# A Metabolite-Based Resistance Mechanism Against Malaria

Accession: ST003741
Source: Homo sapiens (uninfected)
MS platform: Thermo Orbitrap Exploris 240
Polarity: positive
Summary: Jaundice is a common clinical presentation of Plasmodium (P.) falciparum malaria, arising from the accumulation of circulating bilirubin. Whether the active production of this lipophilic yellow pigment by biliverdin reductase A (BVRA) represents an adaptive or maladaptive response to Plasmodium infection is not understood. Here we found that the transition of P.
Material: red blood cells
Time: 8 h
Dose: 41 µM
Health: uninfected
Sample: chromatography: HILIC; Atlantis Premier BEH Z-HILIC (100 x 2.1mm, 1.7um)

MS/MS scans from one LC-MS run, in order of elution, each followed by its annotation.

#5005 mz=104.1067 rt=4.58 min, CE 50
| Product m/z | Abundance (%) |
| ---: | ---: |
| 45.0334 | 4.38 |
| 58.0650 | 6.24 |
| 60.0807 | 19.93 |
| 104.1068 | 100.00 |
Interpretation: Composition C5H14NO+; not identified further. Estimated probability 1.00.
Peak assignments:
  45.0334 = C2H5O+ loss of C3H9N
  58.0650 = C3H8N+ loss of C2H6O
  60.0807 = C3H10N+ loss of C2H4O
  104.1068 = C5H14NO+ precursor

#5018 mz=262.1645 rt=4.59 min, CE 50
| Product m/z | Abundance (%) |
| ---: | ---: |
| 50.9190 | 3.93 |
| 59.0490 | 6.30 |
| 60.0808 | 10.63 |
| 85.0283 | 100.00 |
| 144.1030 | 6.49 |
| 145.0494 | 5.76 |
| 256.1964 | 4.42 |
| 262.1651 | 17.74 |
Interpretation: acylcarnitine; CAR 5:0;O; C12H23NO5; [M+H]+.
Peak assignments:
  59.0490 = C3H7O+
  60.0808 = C3H10N+
  85.0283 = C4H5O2+
  145.0494 = C6H9O4+
  262.1651 = C12H24NO5+ precursor

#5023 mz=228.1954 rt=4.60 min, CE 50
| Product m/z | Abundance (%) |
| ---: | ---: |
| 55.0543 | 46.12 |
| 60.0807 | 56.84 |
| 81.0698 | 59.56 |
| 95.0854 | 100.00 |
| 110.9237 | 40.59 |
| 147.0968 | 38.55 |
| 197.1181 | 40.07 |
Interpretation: Composition C13H26NO2+; not identified further. Estimated probability 1.00.
Peak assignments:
  55.0543 = C4H7+
  81.0698 = C6H9+
  95.0854 = C7H11+

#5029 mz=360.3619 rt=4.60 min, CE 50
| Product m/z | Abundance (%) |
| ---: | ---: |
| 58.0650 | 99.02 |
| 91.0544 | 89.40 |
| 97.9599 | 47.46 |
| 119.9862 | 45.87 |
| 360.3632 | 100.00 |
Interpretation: Composition C25H46N+; not identified further. Class: Benzene and substituted derivatives. Estimated probability 1.00.
Peak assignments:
  58.0650 = C3H8N+
  91.0544 = C7H7+
  360.3632 = C25H46N+ precursor

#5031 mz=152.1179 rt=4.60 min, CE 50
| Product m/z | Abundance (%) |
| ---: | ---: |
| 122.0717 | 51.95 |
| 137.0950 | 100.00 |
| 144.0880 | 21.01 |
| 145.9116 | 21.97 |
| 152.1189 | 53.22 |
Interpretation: Ion C8H14N3+, likely [M+H]+ of C8H13N3; structure open. Estimated probability 0.91.
Peak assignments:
  122.0717 = C6H8N3+ loss of C2H6
  137.0950 = C7H11N3+•
  152.1189 = C8H14N3+ precursor

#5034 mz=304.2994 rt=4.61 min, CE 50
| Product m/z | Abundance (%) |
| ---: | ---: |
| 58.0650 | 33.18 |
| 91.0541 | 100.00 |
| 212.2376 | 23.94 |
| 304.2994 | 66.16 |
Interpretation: [M]+ of C21H38N: Benzododecinium, CCCCCCCCCCCC[N+](C)(C)Cc1ccccc1, or an isomer much like it. Class: Benzene and substituted derivatives. Estimated probability 0.97.
Chance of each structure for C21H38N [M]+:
  Benzododecinium, CCCCCCCCCCCC[N+](C)(C)Cc1ccccc1 (97%)
  other (3%)
Peak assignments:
  58.0650 = C3H8N+
  91.0541 = C7H7+
  212.2376 = C14H30N+ loss of C7H8
  304.2994 = C21H38N+ precursor

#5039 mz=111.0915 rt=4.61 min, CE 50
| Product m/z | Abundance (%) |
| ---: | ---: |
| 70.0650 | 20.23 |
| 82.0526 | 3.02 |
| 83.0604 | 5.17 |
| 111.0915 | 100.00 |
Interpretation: Composition C6H11N2+; not identified further. Estimated probability 1.00.
Peak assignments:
  70.0650 = C4H8N+ loss of C2H3N
  83.0604 = C4H7N2+ loss of C2H4
  111.0915 = C6H11N2+ precursor

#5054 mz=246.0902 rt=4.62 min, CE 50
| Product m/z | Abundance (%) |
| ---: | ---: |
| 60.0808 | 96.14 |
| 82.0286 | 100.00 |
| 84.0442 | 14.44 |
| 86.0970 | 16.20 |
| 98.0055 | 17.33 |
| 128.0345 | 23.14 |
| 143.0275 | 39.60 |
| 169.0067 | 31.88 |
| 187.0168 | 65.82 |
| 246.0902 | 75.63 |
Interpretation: Composition C9H16N3O3S+; not identified further. Estimated probability 0.99.
Chance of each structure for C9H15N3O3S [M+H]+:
  C[N+](C)(C)C(CC1NC(=S)NC1=O)C(=O)[O-] (in silico) (8%)
  C[N+](C)(C)C(C(=O)[O-])C(O)c1c[nH]c(=S)[nH]1 (6%)
  other (86%)
Peak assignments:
  60.0808 = C3H10N+
  82.0286 = C4H4NO+
  84.0442 = C4H6NO+
  86.0970 = C5H12N+
  98.0055 = C4H4NS+
  128.0345 = C5H6NO3+
  143.0275 = C5H7N2OS+
  169.0067 = C6H5N2O2S+ loss of C3H11NO
  187.0168 = C6H7N2O3S+ loss of C3H9N
  246.0902 = C9H16N3O3S+ precursor

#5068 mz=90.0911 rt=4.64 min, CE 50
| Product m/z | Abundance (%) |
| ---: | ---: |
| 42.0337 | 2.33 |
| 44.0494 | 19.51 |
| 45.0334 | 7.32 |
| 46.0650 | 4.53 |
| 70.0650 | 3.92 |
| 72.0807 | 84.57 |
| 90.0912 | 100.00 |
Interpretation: Ion C4H12NO+, likely [M+H]+ of C4H11NO; structure open. Estimated probability 0.95.
Chance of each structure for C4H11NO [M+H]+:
  Dimethylethanolamine, CN(C)CCO (40%)
  4-Amino-1-butanol, NCCCCO (9%)
  3-aminobutan-2-ol, CC(N)C(C)O (4%)
  other (47%)
Peak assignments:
  44.0494 = C2H6N+ loss of C2H6O
  45.0334 = C2H5O+ loss of C2H7N
  46.0650 = C2H8N+ loss of C2H4O
  72.0807 = C4H10N+ loss of H2O
  90.0912 = C4H12NO+ precursor

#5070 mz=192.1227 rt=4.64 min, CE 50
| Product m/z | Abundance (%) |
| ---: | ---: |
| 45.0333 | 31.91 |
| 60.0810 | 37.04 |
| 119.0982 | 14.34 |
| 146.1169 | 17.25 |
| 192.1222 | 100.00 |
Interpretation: Composition C8H18NO4+; not identified further. Estimated probability 0.99.
Peak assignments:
  45.0333 = C2H5O+
  60.0810 = C3H10N+
  146.1169 = C7H16NO2+ loss of CH2O2
  192.1222 = C8H18NO4+ precursor

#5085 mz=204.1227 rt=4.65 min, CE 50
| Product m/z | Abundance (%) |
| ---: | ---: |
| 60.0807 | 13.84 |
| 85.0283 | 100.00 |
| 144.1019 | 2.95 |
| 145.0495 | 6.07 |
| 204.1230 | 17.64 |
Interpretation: Composition C9H18NO4+; not identified further. Estimated probability 1.00.
Peak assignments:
  60.0807 = C3H10N+
  85.0283 = C4H5O2+
  145.0495 = C6H9O4+ loss of C3H9N
  204.1230 = C9H18NO4+ precursor

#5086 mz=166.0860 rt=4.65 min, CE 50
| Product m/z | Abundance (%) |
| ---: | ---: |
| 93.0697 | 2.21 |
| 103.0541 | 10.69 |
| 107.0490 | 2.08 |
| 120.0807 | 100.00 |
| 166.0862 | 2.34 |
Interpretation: Phenylalanine, C9H11NO2, [M+H]+, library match (level 2). SMILES NC(Cc1ccccc1)C(=O)O.
Peak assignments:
  93.0697 = C7H9+ loss of C2H3NO2
  103.0541 = C8H7+ loss of CH5NO2
  107.0490 = C7H7O+ loss of C2H5NO
  120.0807 = C8H10N+ loss of CH2O2
  166.0862 = C9H12NO2+ precursor

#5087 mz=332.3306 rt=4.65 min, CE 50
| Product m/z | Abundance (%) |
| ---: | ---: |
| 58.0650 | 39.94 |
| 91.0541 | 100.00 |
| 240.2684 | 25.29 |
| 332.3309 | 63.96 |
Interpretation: [M]+ of C23H42N: Benzyl-dimethyl-tetradecylammonium, CCCCCCCCCCCCCC[N+](C)(C)Cc1ccccc1, or an isomer much like it. Class: Benzene and substituted derivatives. Estimated probability 0.97.
Chance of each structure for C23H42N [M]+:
  Benzyl-dimethyl-tetradecylammonium, CCCCCCCCCCCCCC[N+](C)(C)Cc1ccccc1 (97%)
  other (3%)
Peak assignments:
  58.0650 = C3H8N+
  91.0541 = C7H7+
  240.2684 = C16H34N+ loss of C7H8
  332.3309 = C23H42N+ precursor

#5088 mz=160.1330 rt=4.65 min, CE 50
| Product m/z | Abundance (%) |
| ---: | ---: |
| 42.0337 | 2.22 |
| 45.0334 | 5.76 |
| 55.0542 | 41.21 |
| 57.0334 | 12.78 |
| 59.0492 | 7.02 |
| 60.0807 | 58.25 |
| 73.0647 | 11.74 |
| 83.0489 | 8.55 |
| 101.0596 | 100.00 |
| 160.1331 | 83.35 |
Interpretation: Composition C8H18NO2+; not identified further. Estimated probability 1.00.
Peak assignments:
  45.0334 = C2H5O+
  55.0542 = C4H7+
  57.0334 = C3H5O+
  59.0492 = C3H7O+
  60.0807 = C3H10N+
  73.0647 = C4H9O+ loss of C4H9NO
  83.0489 = C5H7O+ loss of C3H11NO
  101.0596 = C5H9O2+ loss of C3H9N
  160.1331 = C8H18NO2+ precursor

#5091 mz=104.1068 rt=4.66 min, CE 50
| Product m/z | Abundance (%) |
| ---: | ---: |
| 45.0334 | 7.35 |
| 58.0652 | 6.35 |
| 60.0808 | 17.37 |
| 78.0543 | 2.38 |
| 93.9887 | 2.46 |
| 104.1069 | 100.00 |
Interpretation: Composition C5H14NO+; not identified further. Class: Organonitrogen compounds. Estimated probability 1.00.
Peak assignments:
  45.0334 = C2H5O+ loss of C3H9N
  58.0652 = C3H8N+ loss of C2H6O
  60.0808 = C3H10N+ loss of C2H4O
  104.1069 = C5H14NO+ precursor

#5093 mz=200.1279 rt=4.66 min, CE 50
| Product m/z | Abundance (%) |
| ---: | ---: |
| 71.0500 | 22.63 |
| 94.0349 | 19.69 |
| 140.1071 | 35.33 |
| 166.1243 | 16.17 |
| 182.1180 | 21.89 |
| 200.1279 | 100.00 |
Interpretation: Composition C10H18NO3+; not identified further. Estimated probability 0.97.
Chance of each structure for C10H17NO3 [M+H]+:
  CC(=O)OC1CCN2CCC(CO)C12 (in silico) (7%)
  3-acetyl-4-hydroxy-5-(2-methylpropyl)pyrrolidin-2-one, CC(=O)C1C(=O)NC(CC(C)C)C1O (4%)
  other (89%)
Peak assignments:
  71.0500 = C4H7O+
  140.1071 = C8H14NO+ loss of C2H4O2
  182.1180 = C10H16NO2+ loss of H2O
  200.1279 = C10H18NO3+ precursor

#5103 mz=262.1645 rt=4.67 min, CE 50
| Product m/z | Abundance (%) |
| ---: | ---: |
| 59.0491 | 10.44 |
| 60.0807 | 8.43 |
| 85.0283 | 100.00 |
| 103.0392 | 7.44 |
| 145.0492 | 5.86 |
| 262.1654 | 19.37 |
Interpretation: acylcarnitine; CAR 5:0;O; C12H23NO5; [M+H]+. The places of the oxygens and of any double bond are not determined.
Peak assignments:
  59.0491 = C3H7O+
  60.0807 = C3H10N+
  85.0283 = C4H5O2+
  103.0392 = C4H7O3+
  145.0492 = C6H9O4+
  262.1654 = C12H24NO5+ precursor

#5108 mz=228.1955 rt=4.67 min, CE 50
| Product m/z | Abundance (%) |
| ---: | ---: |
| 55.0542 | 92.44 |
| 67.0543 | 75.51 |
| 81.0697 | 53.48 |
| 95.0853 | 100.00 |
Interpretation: Composition C13H26NO2+; not identified further. Estimated probability 1.00.
Peak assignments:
  55.0542 = C4H7+
  67.0543 = C5H7+
  81.0697 = C6H9+
  95.0853 = C7H11+

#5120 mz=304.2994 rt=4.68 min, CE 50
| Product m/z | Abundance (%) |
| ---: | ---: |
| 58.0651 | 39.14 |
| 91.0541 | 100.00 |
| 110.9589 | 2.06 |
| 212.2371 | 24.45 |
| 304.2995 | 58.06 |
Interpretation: [M]+ of C21H38N: Benzododecinium, CCCCCCCCCCCC[N+](C)(C)Cc1ccccc1, or an isomer much like it. Class: Benzene and substituted derivatives. Estimated probability 0.97.
Chance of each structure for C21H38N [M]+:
  Benzododecinium, CCCCCCCCCCCC[N+](C)(C)Cc1ccccc1 (97%)
  other (3%)
Peak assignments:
  58.0651 = C3H8N+
  91.0541 = C7H7+
  212.2371 = C14H30N+ loss of C7H8
  304.2995 = C21H38N+ precursor

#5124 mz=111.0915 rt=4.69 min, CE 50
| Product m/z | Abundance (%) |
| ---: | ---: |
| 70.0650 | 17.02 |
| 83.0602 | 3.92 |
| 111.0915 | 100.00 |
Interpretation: Composition C6H11N2+; not identified further. Estimated probability 1.00.
Peak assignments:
  70.0650 = C4H8N+ loss of C2H3N
  83.0602 = C4H7N2+ loss of C2H4
  111.0915 = C6H11N2+ precursor
